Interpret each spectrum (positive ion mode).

{"spectrum": "F1", "precMz": 245.0804, "chargeState": "1+", "mass": [77.0384, 95.0490, 105.0333, 106.0367, 113.9636, 133.0646, 137.9642, 156.0312, 163.0404, 165.0368, 167.0336, 172.0458, 174.0414, 177.9934, 181.0515, 185.0465, 193.0175, 196.0037, 211.0274, 213.0553, 245.0805], "y": [33, 19, 1000, 35, 13, 215, 16, 16, 63, 50, 260, 151, 39, 45, 146, 16, 11, 41, 46, 16, 294], "annotation": ["", "", "C7H5O+", "", "", "C9H9O+", "", "", "C9H7O3+", "", "C8H7O4+", "", "", "", "C9H9O4+", "", "", "", "", "", "C14H13O4+ (precursor)"]}
Result: Ion formula C14H13O4+; adduct and structure open. Eluted at 14.5 min.

{"spectrum": "F2", "precMz": 253.0856, "chargeState": "1+", "mass": [84.9593, 101.0594, 109.0287, 113.9636, 137.9637, 149.1482, 165.0692, 172.0259, 179.0363, 180.0431, 181.0317, 182.9740, 193.0649, 194.0727, 197.0595, 197.0955, 210.0679, 210.9685, 211.9710, 212.0352, 221.0595, 222.0652, 225.0908, 227.0692, 230.8918, 238.0621, 251.1464, 253.0854], "y": [11, 10, 7, 12, 8, 8, 8, 11, 6, 11, 8, 25, 9, 10, 14, 10, 22, 142, 14, 12, 181, 12, 81, 9, 8, 32, 7, 1000], "annotation": ["", "", "", "", "", "", "C13H9+", "", "", "", "", "", "C14H9O+", "", "C13H9O2+", "C14H13O+", "", "", "", "", "C15H9O2+", "", "C15H13O2+", "C14H11O3+", "", "", "", "C16H13O3+ (precursor)"]}
Result: Ion formula C16H13O3+; adduct and structure open. Eluted at 14.6 min.

{"spectrum": "F3", "precMz": 269.0804, "chargeState": "1+", "mass": [113.9630, 115.0538, 147.0441, 153.0704, 165.0695, 177.0910, 181.0645, 198.0664, 209.0593, 209.0953, 210.0648, 212.0469, 213.0900, 223.0751, 226.0613, 227.0699, 228.0734, 228.2313, 237.0539, 237.0906, 238.0589, 241.0854, 242.0888, 251.0691, 254.0567, 255.0622, 266.9550, 269.0804], "y": [7, 30, 7, 7, 7, 6, 55, 7, 87, 25, 21, 10, 37, 9, 35, 260, 20, 10, 110, 31, 10, 147, 7, 24, 50, 8, 7, 1000], "annotation": ["", "C9H7+", "", "", "", "", "C13H9O+", "", "C14H9O2+", "", "", "", "C14H13O2+", "", "", "C14H11O3+", "", "", "C15H9O3+", "", "", "C15H13O3+", "", "C16H11O3+", "", "", "", "C16H13O4+ (precursor)"]}
Result: Ion formula C16H13O4+; adduct and structure open. Eluted at 14.6 min.

{"spectrum": "F4", "precMz": 285.1116, "chargeState": "1+", "mass": [107.0487, 131.0490, 132.0527, 153.0545, 154.0622, 165.0695, 167.0705, 167.0853, 179.0700, 191.0700, 192.0737, 194.0723, 197.0592, 197.0962, 207.0803, 210.0673, 211.0742, 221.0600, 222.0668, 225.0542, 225.0907, 226.0944, 235.0749, 238.0623, 253.0855, 254.0909, 270.0886, 285.1120], "y": [45, 708, 46, 58, 96, 60, 207, 36, 44, 691, 50, 137, 49, 70, 44, 183, 71, 74, 67, 43, 690, 66, 63, 124, 1000, 115, 86, 650], "annotation": ["C7H7O+", "C9H7O+", "", "C8H9O3+", "", "C13H9+", "C9H11O3+", "", "C10H11O3+", "C11H11O3+", "", "", "C13H9O2+", "C14H13O+", "C15H11O+", "", "C14H11O2+", "C15H9O2+", "", "C14H9O3+", "C15H13O2+", "", "C16H11O2+", "", "C16H13O3+", "", "", "C17H17O4+ (precursor)"]}
Result: Ion formula C17H17O4+; adduct and structure open. Eluted at 14.7 min.

{"spectrum": "F5", "precMz": 245.0801, "chargeState": "1+", "mass": [77.0382, 95.0490, 105.0333, 106.0366, 113.9630, 133.0644, 137.9630, 156.0314, 163.0405, 165.0368, 167.0337, 172.0462, 174.0416, 177.9938, 181.0511, 196.0044, 211.0276, 213.0546, 225.0044, 245.0805], "y": [33, 18, 1000, 39, 12, 170, 31, 14, 34, 47, 248, 108, 52, 38, 128, 43, 20, 21, 11, 293], "annotation": ["", "", "C7H5O+", "", "", "C9H9O+", "", "", "", "", "C8H7O4+", "", "", "", "C9H9O4+", "", "", "", "", "C14H13O4+ (precursor)"]}
Result: Ion formula C14H13O4+; adduct and structure open. Eluted at 14.7 min.

{"spectrum": "F6", "precMz": 257.0807, "chargeState": "1+", "mass": [51.9269, 105.0339, 107.0490, 133.0648, 137.0233, 137.9643, 147.0438, 161.0594, 163.0387, 169.0641, 175.0286, 177.0546, 179.0337, 183.0793, 190.2215, 195.0659, 197.0599, 201.8653, 205.0491, 211.0757, 217.0667, 224.0779, 225.0544, 229.0860, 239.0697, 240.0840, 257.0804], "y": [26, 60, 619, 151, 553, 47, 261, 433, 38, 42, 37, 243, 275, 54, 35, 56, 226, 39, 344, 174, 47, 43, 194, 209, 168, 36, 1000], "annotation": ["", "C7H5O+", "C7H7O+", "C9H9O+", "C7H5O3+", "", "C9H7O2+", "C10H9O2+", "C9H7O3+", "C12H9O+", "", "C10H9O3+", "C9H7O4+", "C13H11O+", "", "", "C13H9O2+", "", "C11H9O4+", "C14H11O2+", "", "", "C14H9O3+", "C14H13O3+", "C15H11O3+", "", "C15H13O4+ (precursor)"]}
Result: Ion formula C15H13O4+; adduct and structure open. Eluted at 14.7 min.

{"spectrum": "F7", "precMz": 269.0806, "chargeState": "1+", "mass": [84.9596, 113.9632, 115.0538, 123.0441, 127.8483, 147.0435, 153.0700, 177.0910, 181.0641, 186.1359, 195.0801, 195.1012, 209.0601, 209.0963, 212.0470, 213.0905, 215.2566, 226.0612, 227.0698, 228.0731, 237.0540, 237.0908, 238.0589, 241.0853, 242.0883, 251.0707, 254.0584, 269.0804], "y": [6, 13, 25, 6, 6, 12, 12, 12, 42, 6, 11, 12, 53, 25, 15, 37, 6, 15, 230, 11, 112, 31, 12, 181, 12, 11, 48, 1000], "annotation": ["", "", "C9H7+", "", "", "C9H7O2+", "C12H9+", "", "C13H9O+", "", "C14H11O+", "", "C14H9O2+", "", "", "C14H13O2+", "", "", "C14H11O3+", "", "C15H9O3+", "", "", "C15H13O3+", "", "C16H11O3+", "", "C16H13O4+ (precursor)"]}
Result: Ion formula C16H13O4+; adduct and structure open. Eluted at 14.7 min.

{"spectrum": "F8", "precMz": 263.0909, "chargeState": "1+", "mass": [75.0259, 113.9632, 153.9408, 191.0334, 203.0701, 217.0858, 245.0806, 263.0906], "y": [71, 44, 41, 737, 82, 81, 170, 1000], "annotation": ["", "", "", "C10H7O4+", "C12H11O3+", "C13H13O3+", "C14H13O4+", "C14H15O5+ (precursor)"]}
Result: Ion C14H15O5+, likely [M+H]+ of C14H14O5; structure open. Eluted at 14.8 min.
Chance of each structure for C14H14O5 [M+H]+: Khellactone, CC1(C)Oc2ccc3ccc(=O)oc3c2C(O)C1O, p=0.26; Rutaretin, CC(C)(O)C1Cc2cc3ccc(=O)oc3c(O)c2O1, p=0.11; CC1(C)Oc2ccc3c(=O)ccoc3c2C(O)C1O, p=0.09; Smyrindiol, CC(C)(O)C1Oc2cc3oc(=O)ccc3cc2C1O, p=0.05; CC1(C)Oc2cc3oc(=O)ccc3cc2C(O)C1O, p=0.03; other, p=0.46

{"spectrum": "F9", "precMz": 285.1116, "chargeState": "1+", "mass": [107.0490, 131.0489, 132.0523, 145.0643, 153.0544, 154.0621, 165.0694, 167.0704, 191.0699, 192.0740, 193.0652, 194.0723, 197.0589, 197.0958, 210.0672, 211.0749, 221.0597, 222.0668, 225.0540, 225.0905, 226.0942, 235.0748, 238.0621, 253.0853, 254.0901, 255.0658, 270.0885, 285.1118], "y": [43, 750, 35, 59, 65, 96, 67, 210, 738, 37, 41, 131, 62, 68, 229, 60, 56, 67, 39, 755, 68, 63, 116, 1000, 143, 39, 86, 659], "annotation": ["C7H7O+", "C9H7O+", "", "C10H9O+", "C8H9O3+", "", "C13H9+", "C9H11O3+", "C11H11O3+", "", "C14H9O+", "", "C13H9O2+", "C14H13O+", "", "C14H11O2+", "C15H9O2+", "", "", "C15H13O2+", "", "C16H11O2+", "", "C16H13O3+", "", "", "", "C17H17O4+ (precursor)"]}
Result: Ion formula C17H17O4+; adduct and structure open. Eluted at 14.8 min.

{"spectrum": "F10", "precMz": 245.0802, "chargeState": "1+", "mass": [77.0385, 95.0490, 105.0333, 106.0367, 133.0647, 156.0320, 163.0410, 165.0363, 167.0337, 172.0457, 174.0416, 177.9941, 181.0513, 185.0601, 196.0039, 199.0127, 213.0539, 245.0805], "y": [17, 13, 1000, 51, 118, 15, 32, 13, 224, 63, 37, 20, 87, 14, 13, 10, 17, 244], "annotation": ["", "", "C7H5O+", "", "C9H9O+", "", "", "", "C8H7O4+", "", "", "", "C9H9O4+", "", "", "", "", "C14H13O4+ (precursor)"]}
Result: Ion formula C14H13O4+; adduct and structure open. Eluted at 14.9 min.

{"spectrum": "F11", "precMz": 253.0856, "chargeState": "1+", "mass": [57.0736, 80.0439, 84.9592, 98.9836, 113.9631, 131.0483, 155.0077, 163.0730, 165.0691, 168.0088, 170.9486, 181.0305, 182.9735, 188.0396, 191.1821, 191.2024, 193.0638, 210.0667, 210.9681, 211.9718, 212.0360, 221.0586, 225.0895, 238.0623, 253.0853], "y": [9, 12, 13, 12, 43, 24, 12, 10, 16, 13, 10, 13, 24, 12, 12, 11, 13, 25, 140, 18, 43, 182, 91, 15, 1000], "annotation": ["", "", "", "", "", "C9H7O+", "", "", "C13H9+", "", "", "", "", "", "", "", "C14H9O+", "", "", "", "", "C15H9O2+", "C15H13O2+", "", "C16H13O3+ (precursor)"]}
Result: Ion formula C16H13O3+; adduct and structure open. Eluted at 14.9 min.

{"spectrum": "F12", "precMz": 269.0805, "chargeState": "1+", "mass": [54.0823, 64.9629, 69.0446, 91.0542, 115.0540, 143.0484, 147.0435, 153.0701, 177.0903, 181.0644, 195.1014, 198.0666, 209.0595, 209.0950, 210.0660, 212.0465, 213.0898, 223.0774, 226.0620, 227.0697, 228.0735, 237.0541, 237.0896, 241.0854, 242.0901, 251.0688, 254.0563, 269.0802], "y": [6, 5, 5, 7, 25, 8, 12, 9, 12, 49, 31, 12, 64, 32, 12, 12, 31, 10, 31, 224, 9, 123, 22, 221, 13, 12, 54, 1000], "annotation": ["", "", "", "", "C9H7+", "", "C9H7O2+", "C12H9+", "", "C13H9O+", "", "", "C14H9O2+", "", "", "", "C14H13O2+", "C15H11O2+", "", "C14H11O3+", "", "C15H9O3+", "", "C15H13O3+", "", "C16H11O3+", "", "C16H13O4+ (precursor)"]}
Result: Ion formula C16H13O4+; adduct and structure open. Eluted at 14.9 min.

{"spectrum": "F13", "precMz": 263.0910, "chargeState": "1+", "mass": [75.0262, 80.0834, 80.0880, 113.9638, 133.0648, 158.0490, 191.0336, 203.0705, 217.0543, 217.0859, 245.0812, 263.0908], "y": [37, 42, 37, 50, 61, 36, 715, 50, 47, 70, 220, 1000], "annotation": ["", "", "", "", "C9H9O+", "", "C10H7O4+", "C12H11O3+", "", "C13H13O3+", "C14H13O4+", "C14H15O5+ (precursor)"]}
Result: Ion C14H15O5+, likely [M+H]+ of C14H14O5; structure open. Eluted at 15.0 min.
Chance of each structure for C14H14O5 [M+H]+: Khellactone, CC1(C)Oc2ccc3ccc(=O)oc3c2C(O)C1O, p=0.26; Rutaretin, CC(C)(O)C1Cc2cc3ccc(=O)oc3c(O)c2O1, p=0.11; CC1(C)Oc2ccc3c(=O)ccoc3c2C(O)C1O, p=0.09; Smyrindiol, CC(C)(O)C1Oc2cc3oc(=O)ccc3cc2C1O, p=0.05; CC1(C)Oc2cc3oc(=O)ccc3cc2C(O)C1O, p=0.03; other, p=0.46

{"spectrum": "F14", "precMz": 163.0751, "chargeState": "1+", "mass": [55.0543, 57.0701, 59.0490, 73.0282, 73.0646, 79.0539, 82.0137, 84.9596, 89.0595, 100.0243, 103.0538, 105.0333, 105.0697, 107.0490, 113.9636, 117.0699, 121.0647, 121.9576, 122.9618, 123.0437, 131.0490, 134.0679, 135.0435, 135.0802, 140.9721, 145.0644, 146.0194, 163.0751], "y": [87, 133, 23, 20, 33, 22, 142, 122, 236, 18, 75, 399, 26, 239, 112, 27, 61, 151, 21, 22, 130, 23, 19, 200, 57, 147, 20, 1000], "annotation": ["C4H7+", "", "C3H7O+", "C3H5O2+", "", "C6H7+", "", "", "", "", "C8H7+", "C7H5O+", "C8H9+", "C7H7O+", "", "C9H9+", "C8H9O+", "", "", "C7H7O2+", "C9H7O+", "", "C8H7O2+", "C9H11O+", "", "C10H9O+", "", "C10H11O2+ (precursor)"]}
Result: Ion formula C10H11O2+; adduct and structure open. Eluted at 15.0 min.

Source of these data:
The study covers: Bacteria, Fungi
MS platform: Q Exactive Plus
Study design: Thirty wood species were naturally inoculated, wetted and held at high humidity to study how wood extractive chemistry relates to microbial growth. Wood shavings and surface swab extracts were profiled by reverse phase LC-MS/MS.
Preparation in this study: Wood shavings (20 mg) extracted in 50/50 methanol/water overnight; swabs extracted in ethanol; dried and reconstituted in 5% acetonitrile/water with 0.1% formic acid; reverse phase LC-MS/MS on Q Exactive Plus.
Material: wood shavings extract
Method: reverse phase LC-MS/MS, Q Exactive Plus
Extract: 50% methanol soak
Data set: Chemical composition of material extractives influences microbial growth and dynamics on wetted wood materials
